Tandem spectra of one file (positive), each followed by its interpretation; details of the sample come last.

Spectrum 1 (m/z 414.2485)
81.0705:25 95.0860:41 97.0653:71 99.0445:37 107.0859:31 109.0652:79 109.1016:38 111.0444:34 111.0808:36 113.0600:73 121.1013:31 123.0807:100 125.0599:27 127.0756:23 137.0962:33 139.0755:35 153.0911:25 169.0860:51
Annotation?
Best ion formula, uncertain: C21H36NO7+. tR 9.5 min.
Assigned peaks: m/z 81.0705 C6H9+; m/z 95.0860 C7H11+; m/z 97.0653 C6H9O+; m/z 99.0445 C5H7O2+; m/z 107.0859 C8H11+; m/z 109.0652 C7H9O+; m/z 109.1016 C8H13+; m/z 111.0444 C6H7O2+; m/z 111.0808 C7H11O+; m/z 113.0600 C6H9O2+; m/z 125.0599 C7H9O2+; m/z 127.0756 C7H11O2+; m/z 139.0755 C8H11O2+; m/z 153.0911 C9H13O2+; m/z 169.0860 C9H13O3+

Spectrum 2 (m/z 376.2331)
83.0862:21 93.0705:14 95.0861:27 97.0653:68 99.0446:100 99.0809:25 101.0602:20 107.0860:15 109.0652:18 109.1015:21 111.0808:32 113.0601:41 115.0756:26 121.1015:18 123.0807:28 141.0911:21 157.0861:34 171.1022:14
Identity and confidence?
C18H34NO7+; most likely C18H30O7 as [M+NH4]+. No structure assigned. tR 9.5 min.
Assigned peaks: m/z 83.0862 C6H11+; m/z 93.0705 C7H9+; m/z 95.0861 C7H11+; m/z 97.0653 C6H9O+; m/z 99.0446 C5H7O2+; m/z 99.0809 C6H11O+; m/z 101.0602 C5H9O2+; m/z 107.0860 C8H11+; m/z 109.0652 C7H9O+; m/z 109.1015 C8H13+; m/z 111.0808 C7H11O+; m/z 113.0601 C6H9O2+; m/z 115.0756 C6H11O2+; m/z 141.0911 C8H13O2+; m/z 157.0861 C8H13O3+; m/z 171.1022 C9H15O3+

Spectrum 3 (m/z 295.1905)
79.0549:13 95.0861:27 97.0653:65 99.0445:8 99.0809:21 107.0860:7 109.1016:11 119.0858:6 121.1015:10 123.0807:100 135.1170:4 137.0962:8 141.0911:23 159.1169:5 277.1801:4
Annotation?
Composition C17H27O4+; not identified further. tR 9.5 min.
Assigned peaks: m/z 79.0549 C6H7+; m/z 95.0861 C7H11+; m/z 97.0653 C6H9O+ loss of C11H18O3; m/z 99.0445 C5H7O2+ loss of C12H20O2; m/z 99.0809 C6H11O+ loss of C11H16O3; m/z 107.0860 C8H11+ loss of C9H16O4; m/z 109.1016 C8H13+ loss of C9H14O4; m/z 119.0858 C9H11+ loss of C8H16O4; m/z 135.1170 C10H15+ loss of C7H12O4; m/z 141.0911 C8H13O2+ loss of C9H14O2; m/z 159.1169 C12H15+ loss of C5H12O4; m/z 277.1801 C17H25O3+ loss of H2O

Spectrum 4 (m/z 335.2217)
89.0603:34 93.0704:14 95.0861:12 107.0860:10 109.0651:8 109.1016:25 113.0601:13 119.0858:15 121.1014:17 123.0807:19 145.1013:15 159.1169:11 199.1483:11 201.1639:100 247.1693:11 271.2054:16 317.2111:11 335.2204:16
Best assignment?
C20H31O4+; most likely C20H30O4 as [M+H]+. No structure assigned. tR 9.5 min.
Assigned peaks: m/z 93.0704 C7H9+; m/z 95.0861 C7H11+; m/z 107.0860 C8H11+; m/z 109.0651 C7H9O+; m/z 109.1016 C8H13+; m/z 113.0601 C6H9O2+; m/z 119.0858 C9H11+; m/z 145.1013 C11H13+ loss of C9H18O4; m/z 159.1169 C12H15+ loss of C8H16O4; m/z 199.1483 C15H19+ loss of C5H12O4; m/z 201.1639 C15H21+ loss of C5H10O4; m/z 247.1693 C16H23O2+ loss of C4H8O2; m/z 335.2204 C20H31O4+ precursor
Ranked candidates for C20H30O4 [M+H]+: CC(C)C1(O)C=C2C(=O)CC3C(C)(C(=O)O)CCCC3(C)C2CC1 8%; CC1(C(=O)O)CCCC2(C)C3CC4OC(C)(C)C4(O)C=C3CCC12 4%; not listed 88%

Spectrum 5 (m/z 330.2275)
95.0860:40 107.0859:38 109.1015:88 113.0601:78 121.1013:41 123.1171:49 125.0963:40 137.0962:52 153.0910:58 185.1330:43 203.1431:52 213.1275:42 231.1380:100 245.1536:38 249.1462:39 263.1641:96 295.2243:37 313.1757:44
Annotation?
Composition C17H32NO5+; not identified further. tR 9.5 min.
Assigned peaks: m/z 95.0860 C7H11+; m/z 107.0859 C8H11+; m/z 109.1015 C8H13+; m/z 113.0601 C6H9O2+; m/z 123.1171 C9H15+; m/z 125.0963 C8H13O+; m/z 153.0910 C9H13O2+ loss of C8H19NO3; m/z 185.1330 C14H17+ loss of C3H15NO5; m/z 203.1431 C14H19O+ loss of C3H13NO4; m/z 213.1275 C15H17O+ loss of C2H15NO4; m/z 231.1380 C15H19O2+ loss of C2H13NO3; m/z 245.1536 C16H21O2+ loss of CH11NO3

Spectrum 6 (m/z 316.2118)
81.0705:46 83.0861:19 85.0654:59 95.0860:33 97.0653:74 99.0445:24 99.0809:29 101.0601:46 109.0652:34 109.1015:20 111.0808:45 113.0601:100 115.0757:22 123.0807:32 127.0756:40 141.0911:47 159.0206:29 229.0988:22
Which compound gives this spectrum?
Composition C16H30NO5+; not identified further. tR 9.5 min.
Assigned peaks: m/z 81.0705 C6H9+; m/z 83.0861 C6H11+; m/z 85.0654 C5H9O+; m/z 95.0860 C7H11+; m/z 97.0653 C6H9O+; m/z 99.0445 C5H7O2+; m/z 99.0809 C6H11O+; m/z 101.0601 C5H9O2+; m/z 109.0652 C7H9O+; m/z 109.1015 C8H13+; m/z 111.0808 C7H11O+; m/z 113.0601 C6H9O2+; m/z 115.0757 C6H11O2+; m/z 127.0756 C7H11O2+ loss of C9H19NO3; m/z 141.0911 C8H13O2+ loss of C8H17NO3

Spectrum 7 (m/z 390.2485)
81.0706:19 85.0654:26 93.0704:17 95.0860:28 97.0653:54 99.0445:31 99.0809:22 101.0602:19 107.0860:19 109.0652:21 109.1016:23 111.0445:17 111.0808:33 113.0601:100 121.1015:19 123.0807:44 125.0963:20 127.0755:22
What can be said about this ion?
C19H36NO7+; most likely C19H32O7 as [M+NH4]+. No structure assigned. tR 9.5 min.
Assigned peaks: m/z 81.0706 C6H9+; m/z 85.0654 C5H9O+; m/z 93.0704 C7H9+; m/z 95.0860 C7H11+; m/z 97.0653 C6H9O+; m/z 99.0445 C5H7O2+; m/z 99.0809 C6H11O+; m/z 101.0602 C5H9O2+; m/z 107.0860 C8H11+; m/z 109.0652 C7H9O+; m/z 109.1016 C8H13+; m/z 111.0445 C6H7O2+; m/z 111.0808 C7H11O+; m/z 113.0601 C6H9O2+; m/z 125.0963 C8H13O+; m/z 127.0755 C7H11O2+

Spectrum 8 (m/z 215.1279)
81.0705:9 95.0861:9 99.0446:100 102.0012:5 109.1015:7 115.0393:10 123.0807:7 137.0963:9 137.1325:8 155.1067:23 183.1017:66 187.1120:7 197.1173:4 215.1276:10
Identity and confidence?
C11H19O4+; most likely C11H18O4 as [M+H]+. No structure assigned. Class: Keto acids and derivatives. tR 9.5 min.
Assigned peaks: m/z 81.0705 C6H9+ loss of C5H10O4; m/z 95.0861 C7H11+ loss of C4H8O4; m/z 99.0446 C5H7O2+ loss of C6H12O2; m/z 109.1015 C8H13+ loss of C3H6O4; m/z 115.0393 C5H7O3+ loss of C6H12O; m/z 137.1325 C10H17+ loss of CH2O4; m/z 155.1067 C9H15O2+ loss of C2H4O2; m/z 183.1017 C10H15O3+ loss of CH4O; m/z 197.1173 C11H17O3+ loss of H2O; m/z 215.1276 C11H19O4+ precursor
Ranked candidates for C11H18O4 [M+H]+: methyl 4,6-dioxodecanoate, CCCCC(=O)CC(=O)CCC(=O)OC 18%; methyl 6,9-dioxodecanoate, COC(=O)CCCCC(=O)CCC(C)=O 3%; not listed 79%

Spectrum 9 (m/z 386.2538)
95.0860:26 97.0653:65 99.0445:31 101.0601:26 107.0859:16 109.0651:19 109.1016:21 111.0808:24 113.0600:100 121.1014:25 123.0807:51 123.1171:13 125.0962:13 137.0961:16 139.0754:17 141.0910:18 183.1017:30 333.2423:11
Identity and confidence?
C20H36NO6+; most likely C20H32O6 as [M+NH4]+. No structure assigned. tR 9.6 min.
Assigned peaks: m/z 95.0860 C7H11+; m/z 97.0653 C6H9O+; m/z 99.0445 C5H7O2+; m/z 101.0601 C5H9O2+; m/z 107.0859 C8H11+; m/z 109.0651 C7H9O+; m/z 109.1016 C8H13+; m/z 111.0808 C7H11O+; m/z 113.0600 C6H9O2+; m/z 123.1171 C9H15+; m/z 125.0962 C8H13O+; m/z 139.0754 C8H11O2+; m/z 141.0910 C8H13O2+; m/z 183.1017 C10H15O3+

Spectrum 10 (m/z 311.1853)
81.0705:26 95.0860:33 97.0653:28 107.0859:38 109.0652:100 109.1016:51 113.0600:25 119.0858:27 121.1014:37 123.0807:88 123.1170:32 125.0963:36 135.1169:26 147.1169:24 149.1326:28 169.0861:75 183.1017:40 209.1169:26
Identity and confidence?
Composition C17H27O5+; not identified further. tR 9.6 min.
Assigned peaks: m/z 81.0705 C6H9+; m/z 95.0860 C7H11+; m/z 97.0653 C6H9O+; m/z 107.0859 C8H11+; m/z 109.0652 C7H9O+; m/z 109.1016 C8H13+; m/z 113.0600 C6H9O2+ loss of C11H18O3; m/z 119.0858 C9H11+ loss of C8H16O5; m/z 123.1170 C9H15+ loss of C8H12O5; m/z 125.0963 C8H13O+ loss of C9H14O4; m/z 135.1169 C10H15+ loss of C7H12O5; m/z 147.1169 C11H15+ loss of C6H12O5; m/z 149.1326 C11H17+ loss of C6H10O5; m/z 169.0861 C9H13O3+ loss of C8H14O2; m/z 183.1017 C10H15O3+ loss of C7H12O2

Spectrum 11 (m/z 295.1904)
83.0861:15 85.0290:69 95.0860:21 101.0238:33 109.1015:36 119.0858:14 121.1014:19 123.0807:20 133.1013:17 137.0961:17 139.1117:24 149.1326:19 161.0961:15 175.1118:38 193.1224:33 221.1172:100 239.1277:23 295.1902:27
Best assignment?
Composition C17H27O4+; not identified further. tR 9.6 min.
Assigned peaks: m/z 83.0861 C6H11+; m/z 85.0290 C4H5O2+; m/z 95.0860 C7H11+; m/z 101.0238 C4H5O3+ loss of C13H22O; m/z 109.1015 C8H13+ loss of C9H14O4; m/z 119.0858 C9H11+ loss of C8H16O4; m/z 133.1013 C10H13+ loss of C7H14O4; m/z 139.1117 C9H15O+ loss of C8H12O3; m/z 149.1326 C11H17+ loss of C6H10O4; m/z 161.0961 C11H13O+ loss of C6H14O3; m/z 175.1118 C12H15O+ loss of C5H12O3; m/z 193.1224 C12H17O2+ loss of C5H10O2; m/z 221.1172 C13H17O3+ loss of C4H10O; m/z 239.1277 C13H19O4+ loss of C4H8; m/z 295.1902 C17H27O4+ precursor

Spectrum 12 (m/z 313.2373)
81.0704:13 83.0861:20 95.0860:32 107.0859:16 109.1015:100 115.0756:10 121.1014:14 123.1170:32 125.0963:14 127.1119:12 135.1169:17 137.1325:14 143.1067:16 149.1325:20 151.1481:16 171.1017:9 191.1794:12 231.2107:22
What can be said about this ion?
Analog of Nephrosteranic acid (CCCCCCCCCCCC1OC(=O)C(C)C1C(=O)O); mass difference +14.0157, +CH2. That gives C18H32O4 ([M+H]+). The link is tentative. tR 9.6 min.
Assigned peaks: m/z 81.0704 C6H9+; m/z 83.0861 C6H11+; m/z 95.0860 C7H11+; m/z 107.0859 C8H11+; m/z 109.1015 C8H13+; m/z 123.1170 C9H15+ loss of C9H18O4; m/z 125.0963 C8H13O+ loss of C10H20O3; m/z 135.1169 C10H15+ loss of C8H18O4; m/z 137.1325 C10H17+ loss of C8H16O4; m/z 149.1325 C11H17+ loss of C7H16O4; m/z 151.1481 C11H19+ loss of C7H14O4; m/z 191.1794 C14H23+ loss of C4H10O4; m/z 231.2107 C17H27+ loss of CH6O4

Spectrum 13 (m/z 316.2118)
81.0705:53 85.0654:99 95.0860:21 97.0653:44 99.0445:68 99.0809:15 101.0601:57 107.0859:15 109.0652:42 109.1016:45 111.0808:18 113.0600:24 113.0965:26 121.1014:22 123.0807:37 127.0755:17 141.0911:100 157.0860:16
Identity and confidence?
Composition C16H30NO5+; not identified further. tR 9.6 min.
Assigned peaks: m/z 81.0705 C6H9+; m/z 85.0654 C5H9O+; m/z 95.0860 C7H11+; m/z 97.0653 C6H9O+; m/z 99.0445 C5H7O2+; m/z 99.0809 C6H11O+; m/z 101.0601 C5H9O2+; m/z 107.0859 C8H11+; m/z 109.0652 C7H9O+; m/z 109.1016 C8H13+; m/z 111.0808 C7H11O+; m/z 113.0600 C6H9O2+; m/z 113.0965 C7H13O+; m/z 127.0755 C7H11O2+ loss of C9H19NO3; m/z 141.0911 C8H13O2+ loss of C8H17NO3; m/z 157.0860 C8H13O3+ loss of C8H17NO2

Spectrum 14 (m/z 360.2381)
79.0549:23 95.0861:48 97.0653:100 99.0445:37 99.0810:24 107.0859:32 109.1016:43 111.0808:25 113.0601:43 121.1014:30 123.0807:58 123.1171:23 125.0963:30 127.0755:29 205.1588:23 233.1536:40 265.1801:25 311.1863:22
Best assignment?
C18H34NO6+; most likely C18H30O6 as [M+NH4]+. No structure assigned. tR 9.6 min.
Assigned peaks: m/z 79.0549 C6H7+; m/z 95.0861 C7H11+; m/z 97.0653 C6H9O+; m/z 99.0445 C5H7O2+; m/z 99.0810 C6H11O+; m/z 107.0859 C8H11+; m/z 109.1016 C8H13+; m/z 111.0808 C7H11O+; m/z 113.0601 C6H9O2+; m/z 123.1171 C9H15+; m/z 125.0963 C8H13O+; m/z 127.0755 C7H11O2+; m/z 233.1536 C15H21O2+ loss of C3H13NO4; m/z 265.1801 C16H25O3+ loss of C2H9NO3; m/z 311.1863 C17H27O5+ loss of CH7NO

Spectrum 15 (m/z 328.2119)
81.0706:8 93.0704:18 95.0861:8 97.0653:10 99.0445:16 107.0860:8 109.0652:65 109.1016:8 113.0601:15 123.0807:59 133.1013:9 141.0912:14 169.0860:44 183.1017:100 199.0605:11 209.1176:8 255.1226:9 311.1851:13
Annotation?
Composition C17H30NO5+; not identified further. tR 9.7 min.
Assigned peaks: m/z 81.0706 C6H9+; m/z 93.0704 C7H9+; m/z 95.0861 C7H11+; m/z 97.0653 C6H9O+; m/z 99.0445 C5H7O2+; m/z 107.0860 C8H11+; m/z 109.0652 C7H9O+; m/z 109.1016 C8H13+; m/z 113.0601 C6H9O2+; m/z 133.1013 C10H13+ loss of C7H17NO5; m/z 141.0912 C8H13O2+ loss of C9H17NO3; m/z 169.0860 C9H13O3+ loss of C8H17NO2; m/z 183.1017 C10H15O3+ loss of C7H15NO2; m/z 199.0605 C9H11O5+ loss of C8H19N; m/z 209.1176 C12H17O3+ loss of C5H13NO2

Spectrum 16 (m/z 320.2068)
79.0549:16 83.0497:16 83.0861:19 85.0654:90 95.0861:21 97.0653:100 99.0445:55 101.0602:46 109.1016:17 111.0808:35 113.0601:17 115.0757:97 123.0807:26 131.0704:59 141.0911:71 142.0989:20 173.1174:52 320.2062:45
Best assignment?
Best ion formula, uncertain: C15H30NO6+. tR 9.7 min.
Assigned peaks: m/z 79.0549 C6H7+; m/z 83.0497 C5H7O+; m/z 83.0861 C6H11+; m/z 85.0654 C5H9O+; m/z 95.0861 C7H11+; m/z 97.0653 C6H9O+; m/z 99.0445 C5H7O2+; m/z 101.0602 C5H9O2+; m/z 109.1016 C8H13+; m/z 111.0808 C7H11O+; m/z 113.0601 C6H9O2+; m/z 115.0757 C6H11O2+; m/z 131.0704 C6H11O3+ loss of C9H19NO3; m/z 141.0911 C8H13O2+ loss of C7H17NO4; m/z 173.1174 C9H17O3+ loss of C6H13NO3; m/z 320.2062 C15H30NO6+ precursor

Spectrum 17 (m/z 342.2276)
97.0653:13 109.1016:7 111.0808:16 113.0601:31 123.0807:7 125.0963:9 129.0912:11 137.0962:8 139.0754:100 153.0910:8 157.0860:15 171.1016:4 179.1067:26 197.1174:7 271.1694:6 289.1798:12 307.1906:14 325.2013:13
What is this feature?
Composition C18H32NO5+; not identified further. tR 9.8 min.
Assigned peaks: m/z 97.0653 C6H9O+; m/z 109.1016 C8H13+; m/z 111.0808 C7H11O+; m/z 113.0601 C6H9O2+; m/z 125.0963 C8H13O+; m/z 129.0912 C7H13O2+; m/z 139.0754 C8H11O2+; m/z 153.0910 C9H13O2+ loss of C9H19NO3; m/z 157.0860 C8H13O3+ loss of C10H19NO2; m/z 171.1016 C9H15O3+ loss of C9H17NO2; m/z 179.1067 C11H15O2+ loss of C7H17NO3; m/z 197.1174 C11H17O3+ loss of C7H15NO2; m/z 271.1694 C18H23O2+ loss of H9NO3; m/z 307.1906 C18H27O4+ loss of H2O + NH3; m/z 325.2013 C18H29O5+ loss of NH3

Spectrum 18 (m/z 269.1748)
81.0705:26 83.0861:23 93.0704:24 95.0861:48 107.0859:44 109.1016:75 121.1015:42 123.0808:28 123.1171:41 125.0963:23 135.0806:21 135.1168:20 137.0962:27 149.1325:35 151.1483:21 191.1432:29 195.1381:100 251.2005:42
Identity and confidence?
C15H25O4+; most likely C15H24O4 as [M+H]+. No structure assigned. tR 9.8 min.
Assigned peaks: m/z 81.0705 C6H9+ loss of C9H16O4; m/z 83.0861 C6H11+ loss of C9H14O4; m/z 93.0704 C7H9+ loss of C8H16O4; m/z 95.0861 C7H11+ loss of C8H14O4; m/z 107.0859 C8H11+ loss of C7H14O4; m/z 109.1016 C8H13+ loss of C7H12O4; m/z 123.1171 C9H15+ loss of C6H10O4; m/z 125.0963 C8H13O+ loss of C7H12O3; m/z 135.0806 C9H11O+ loss of C6H14O3; m/z 135.1168 C10H15+ loss of C5H10O4; m/z 149.1325 C11H17+ loss of C4H8O4; m/z 151.1483 C11H19+ loss of C4H6O4; m/z 191.1432 C13H19O+ loss of C2H6O3; m/z 195.1381 C12H19O2+ loss of C3H6O2

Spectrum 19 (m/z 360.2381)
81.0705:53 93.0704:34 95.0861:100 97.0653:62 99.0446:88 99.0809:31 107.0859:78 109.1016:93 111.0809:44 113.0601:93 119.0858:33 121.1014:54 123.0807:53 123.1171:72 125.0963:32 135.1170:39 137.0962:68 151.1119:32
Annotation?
Composition C18H34NO6+; not identified further. tR 9.8 min.
Assigned peaks: m/z 81.0705 C6H9+; m/z 93.0704 C7H9+; m/z 95.0861 C7H11+; m/z 97.0653 C6H9O+; m/z 99.0446 C5H7O2+; m/z 99.0809 C6H11O+; m/z 107.0859 C8H11+; m/z 109.1016 C8H13+; m/z 111.0809 C7H11O+; m/z 113.0601 C6H9O2+; m/z 119.0858 C9H11+; m/z 123.1171 C9H15+; m/z 125.0963 C8H13O+; m/z 135.1170 C10H15+; m/z 151.1119 C10H15O+

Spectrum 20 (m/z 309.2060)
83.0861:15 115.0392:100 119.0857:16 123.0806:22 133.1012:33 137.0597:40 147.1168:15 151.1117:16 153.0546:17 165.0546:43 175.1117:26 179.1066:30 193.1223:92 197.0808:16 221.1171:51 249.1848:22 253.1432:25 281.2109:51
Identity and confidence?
Composition C18H29O4+; not identified further. tR 9.8 min.
Assigned peaks: m/z 83.0861 C6H11+; m/z 115.0392 C5H7O3+ loss of C13H22O; m/z 119.0857 C9H11+ loss of C9H18O4; m/z 133.1012 C10H13+ loss of C8H16O4; m/z 137.0597 C8H9O2+ loss of C10H20O2; m/z 147.1168 C11H15+ loss of C7H14O4; m/z 151.1117 C10H15O+ loss of C8H14O3; m/z 153.0546 C8H9O3+ loss of C10H20O; m/z 165.0546 C9H9O3+ loss of C9H20O; m/z 175.1117 C12H15O+ loss of C6H14O3; m/z 179.1066 C11H15O2+ loss of C7H14O2; m/z 193.1223 C12H17O2+ loss of C6H12O2; m/z 197.0808 C10H13O4+ loss of C8H16; m/z 221.1171 C13H17O3+ loss of C5H12O

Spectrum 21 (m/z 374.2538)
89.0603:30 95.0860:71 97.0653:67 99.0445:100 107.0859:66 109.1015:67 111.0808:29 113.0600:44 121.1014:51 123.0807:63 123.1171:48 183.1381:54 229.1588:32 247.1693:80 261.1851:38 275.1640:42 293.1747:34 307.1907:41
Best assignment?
C19H36NO6+; most likely C19H32O6 as [M+NH4]+. No structure assigned. tR 9.9 min.
Assigned peaks: m/z 89.0603 C4H9O2+; m/z 95.0860 C7H11+; m/z 97.0653 C6H9O+; m/z 99.0445 C5H7O2+; m/z 107.0859 C8H11+; m/z 109.1015 C8H13+; m/z 111.0808 C7H11O+; m/z 113.0600 C6H9O2+; m/z 123.1171 C9H15+; m/z 183.1381 C11H19O2+ loss of C8H17NO4; m/z 229.1588 C16H21O+ loss of C3H15NO5; m/z 247.1693 C16H23O2+ loss of C3H13NO4; m/z 261.1851 C17H25O2+ loss of C2H11NO4; m/z 307.1907 C18H27O4+ loss of CH9NO2

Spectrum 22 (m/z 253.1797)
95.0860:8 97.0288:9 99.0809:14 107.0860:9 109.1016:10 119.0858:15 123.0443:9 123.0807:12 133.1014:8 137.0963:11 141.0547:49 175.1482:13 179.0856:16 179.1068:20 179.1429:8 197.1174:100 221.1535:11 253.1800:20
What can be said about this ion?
C15H25O3+; most likely C15H24O3 as [M+H]+. No structure assigned. tR 9.9 min.
Assigned peaks: m/z 95.0860 C7H11+ loss of C8H14O3; m/z 97.0288 C5H5O2+ loss of C10H20O; m/z 99.0809 C6H11O+ loss of C9H14O2; m/z 107.0860 C8H11+ loss of C7H14O3; m/z 109.1016 C8H13+ loss of C7H12O3; m/z 119.0858 C9H11+ loss of C6H14O3; m/z 123.0443 C7H7O2+ loss of C8H18O; m/z 133.1014 C10H13+ loss of C5H12O3; m/z 141.0547 C7H9O3+ loss of C8H16; m/z 175.1482 C13H19+ loss of C2H6O3; m/z 179.1068 C11H15O2+ loss of C4H10O; m/z 179.1429 C12H19O+ loss of C3H6O2; m/z 197.1174 C11H17O3+ loss of C4H8; m/z 221.1535 C14H21O2+ loss of CH4O; m/z 253.1800 C15H25O3+ precursor

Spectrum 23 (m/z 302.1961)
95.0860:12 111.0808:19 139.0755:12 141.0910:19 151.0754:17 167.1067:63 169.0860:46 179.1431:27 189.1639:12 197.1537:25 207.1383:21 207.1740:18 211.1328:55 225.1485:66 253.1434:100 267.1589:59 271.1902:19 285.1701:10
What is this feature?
C15H28NO5+; most likely C15H24O5 as [M+NH4]+. No structure assigned. tR 9.9 min.
Assigned peaks: m/z 95.0860 C7H11+; m/z 111.0808 C7H11O+ loss of C8H17NO4; m/z 139.0755 C8H11O2+ loss of C7H17NO3; m/z 141.0910 C8H13O2+ loss of C7H15NO3; m/z 151.0754 C9H11O2+ loss of C6H17NO3; m/z 167.1067 C10H15O2+ loss of C5H13NO3; m/z 169.0860 C9H13O3+ loss of C6H15NO2; m/z 179.1431 C12H19O+ loss of C3H9NO4; m/z 189.1639 C14H21+ loss of CH7NO5; m/z 197.1537 C12H21O2+ loss of C3H7NO3; m/z 207.1383 C13H19O2+ loss of C2H9NO3; m/z 211.1328 C12H19O3+ loss of C3H9NO2; m/z 225.1485 C13H21O3+ loss of C2H7NO2; m/z 253.1434 C14H21O4+ loss of CH7NO; m/z 285.1701 C15H25O5+ loss of NH3

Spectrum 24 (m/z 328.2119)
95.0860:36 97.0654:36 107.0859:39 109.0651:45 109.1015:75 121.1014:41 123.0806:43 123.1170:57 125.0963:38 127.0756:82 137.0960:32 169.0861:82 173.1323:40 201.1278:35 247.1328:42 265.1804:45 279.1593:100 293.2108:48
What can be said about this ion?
C17H30NO5+; most likely C17H26O5 as [M+NH4]+. No structure assigned. tR 10.0 min.
Assigned peaks: m/z 95.0860 C7H11+; m/z 97.0654 C6H9O+; m/z 107.0859 C8H11+; m/z 109.0651 C7H9O+; m/z 109.1015 C8H13+; m/z 123.1170 C9H15+; m/z 125.0963 C8H13O+; m/z 127.0756 C7H11O2+; m/z 169.0861 C9H13O3+ loss of C8H17NO2; m/z 173.1323 C13H17+ loss of C4H13NO5; m/z 201.1278 C14H17O+ loss of C3H13NO4; m/z 247.1328 C15H19O3+ loss of C2H11NO2; m/z 265.1804 C16H25O3+ loss of CH5NO2; m/z 279.1593 C16H23O4+ loss of CH7NO

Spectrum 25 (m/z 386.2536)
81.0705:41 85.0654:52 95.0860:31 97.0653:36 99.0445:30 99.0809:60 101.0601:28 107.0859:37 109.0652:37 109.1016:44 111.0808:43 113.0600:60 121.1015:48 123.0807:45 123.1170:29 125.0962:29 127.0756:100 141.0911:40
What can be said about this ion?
C20H36NO6+; most likely C20H32O6 as [M+NH4]+. No structure assigned. tR 10.0 min.
Assigned peaks: m/z 81.0705 C6H9+; m/z 85.0654 C5H9O+; m/z 95.0860 C7H11+; m/z 97.0653 C6H9O+; m/z 99.0445 C5H7O2+; m/z 99.0809 C6H11O+; m/z 101.0601 C5H9O2+; m/z 107.0859 C8H11+; m/z 109.0652 C7H9O+; m/z 109.1016 C8H13+; m/z 111.0808 C7H11O+; m/z 113.0600 C6H9O2+; m/z 123.1170 C9H15+; m/z 125.0962 C8H13O+; m/z 127.0756 C7H11O2+; m/z 141.0911 C8H13O2+
Ranked candidates for C20H32O6 [M+NH4]+: Platenolide A, CCC1CC(C)C(=O)C=CC=CCC(C)OC(=O)CC(O)C(OC)C1O 6%; COC1COC(=O)CC=C(C)C(C)C(OC)COC(=O)CC(C)=CC1C 4%; not listed 90%

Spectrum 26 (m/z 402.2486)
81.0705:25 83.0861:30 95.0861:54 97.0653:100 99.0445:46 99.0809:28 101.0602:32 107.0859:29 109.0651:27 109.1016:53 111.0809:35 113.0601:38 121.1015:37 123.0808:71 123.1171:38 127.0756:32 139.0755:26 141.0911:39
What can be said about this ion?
Best ion formula, uncertain: C20H36NO7+. tR 10.1 min.
Assigned peaks: m/z 81.0705 C6H9+; m/z 83.0861 C6H11+; m/z 95.0861 C7H11+; m/z 97.0653 C6H9O+; m/z 99.0445 C5H7O2+; m/z 99.0809 C6H11O+; m/z 101.0602 C5H9O2+; m/z 107.0859 C8H11+; m/z 109.0651 C7H9O+; m/z 109.1016 C8H13+; m/z 111.0809 C7H11O+; m/z 113.0601 C6H9O2+; m/z 123.1171 C9H15+; m/z 127.0756 C7H11O2+; m/z 139.0755 C8H11O2+; m/z 141.0911 C8H13O2+

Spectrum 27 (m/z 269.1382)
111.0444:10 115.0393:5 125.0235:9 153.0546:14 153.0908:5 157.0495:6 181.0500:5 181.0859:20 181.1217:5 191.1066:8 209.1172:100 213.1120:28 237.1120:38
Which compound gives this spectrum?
C14H21O5+; most likely C14H20O5 as [M+H]+. No structure assigned. tR 10.1 min.
Assigned peaks: m/z 111.0444 C6H7O2+ loss of C8H14O3; m/z 115.0393 C5H7O3+ loss of C9H14O2; m/z 125.0235 C6H5O3+ loss of C8H16O2; m/z 153.0546 C8H9O3+ loss of C6H12O2; m/z 153.0908 C9H13O2+ loss of C5H8O3; m/z 157.0495 C7H9O4+ loss of C7H12O; m/z 181.0500 C9H9O4+ loss of C5H12O; m/z 181.0859 C10H13O3+ loss of C4H8O2; m/z 191.1066 C12H15O2+ loss of C2H6O3; m/z 209.1172 C12H17O3+ loss of C2H4O2; m/z 213.1120 C11H17O4+ loss of C3H4O; m/z 237.1120 C13H17O4+ loss of CH4O
Ranked candidates for C14H20O5 [M+H]+: methyl 5-(4,4-dimethyl-2,6-dioxocyclohexyl)-5-oxopentanoate, COC(=O)CCCC(=O)C1C(=O)CC(C)(C)CC1=O 18%; COC(=O)CC1CCOC(=O)C12CC(C)(C)CC2=O 12%; COC(=O)CCC(O)=C1C(=O)CC(C)(C)C(C)C1=O (in silico) 4%; not listed 66%

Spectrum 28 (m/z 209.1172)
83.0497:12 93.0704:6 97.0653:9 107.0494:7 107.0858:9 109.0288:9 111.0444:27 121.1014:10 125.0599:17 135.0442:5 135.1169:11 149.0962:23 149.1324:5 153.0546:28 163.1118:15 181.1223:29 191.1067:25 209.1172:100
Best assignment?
Composition C12H17O3+; not identified further. Possibly an in-source product of scan 27. tR 10.1 min.
Assigned peaks: m/z 83.0497 C5H7O+ loss of C7H10O2; m/z 93.0704 C7H9+ loss of C5H8O3; m/z 97.0653 C6H9O+ loss of C6H8O2; m/z 107.0494 C7H7O+ loss of C5H10O2; m/z 107.0858 C8H11+ loss of C4H6O3; m/z 109.0288 C6H5O2+ loss of C6H12O; m/z 111.0444 C6H7O2+ loss of C6H10O; m/z 125.0599 C7H9O2+ loss of C5H8O; m/z 135.0442 C8H7O2+ loss of C4H10O; m/z 135.1169 C10H15+ loss of C2H2O3; m/z 149.0962 C10H13O+ loss of C2H4O2; m/z 153.0546 C8H9O3+ loss of C4H8; m/z 163.1118 C11H15O+ loss of CH2O2; m/z 181.1223 C11H17O2+ loss of CO; m/z 191.1067 C12H15O2+ loss of H2O; m/z 209.1172 C12H17O3+ precursor

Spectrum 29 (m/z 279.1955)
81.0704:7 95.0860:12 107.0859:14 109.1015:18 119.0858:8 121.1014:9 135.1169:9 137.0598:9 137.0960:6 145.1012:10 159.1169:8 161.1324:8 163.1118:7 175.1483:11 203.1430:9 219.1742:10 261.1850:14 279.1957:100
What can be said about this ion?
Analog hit: 5-hydroxyculmorin | CC1(C)C(O)CCC2(C)C3C(O)CC2(C)C(O)C31 | [M+H-H2O]+ | delta +42.0106 | +C2H2O. That gives C17H27O3+. Probably an acetyl group added; the site is not known. The formula is firmer than the structure. tR 10.2 min.
Assigned peaks: m/z 81.0704 C6H9+ loss of C11H18O3; m/z 95.0860 C7H11+ loss of C10H16O3; m/z 107.0859 C8H11+ loss of C9H16O3; m/z 109.1015 C8H13+ loss of C9H14O3; m/z 119.0858 C9H11+ loss of C8H16O3; m/z 135.1169 C10H15+ loss of C7H12O3; m/z 137.0598 C8H9O2+ loss of C9H18O; m/z 145.1012 C11H13+ loss of C6H14O3; m/z 159.1169 C12H15+ loss of C5H12O3; m/z 161.1324 C12H17+ loss of C5H10O3; m/z 163.1118 C11H15O+ loss of C6H12O2; m/z 175.1483 C13H19+ loss of C4H8O3; m/z 203.1430 C14H19O+ loss of C3H8O2; m/z 219.1742 C15H23O+ loss of C2H4O2; m/z 261.1850 C17H25O2+ loss of H2O; m/z 279.1957 C17H27O3+ precursor

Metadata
Source given for the study: environmental samples
MS platform: Q Exactive
Sample metadata: extract: solid-phase extraction, PPL cartridge; material: seawater dissolved organic matter; setting: California Current Ecosystem, open ocean
Title: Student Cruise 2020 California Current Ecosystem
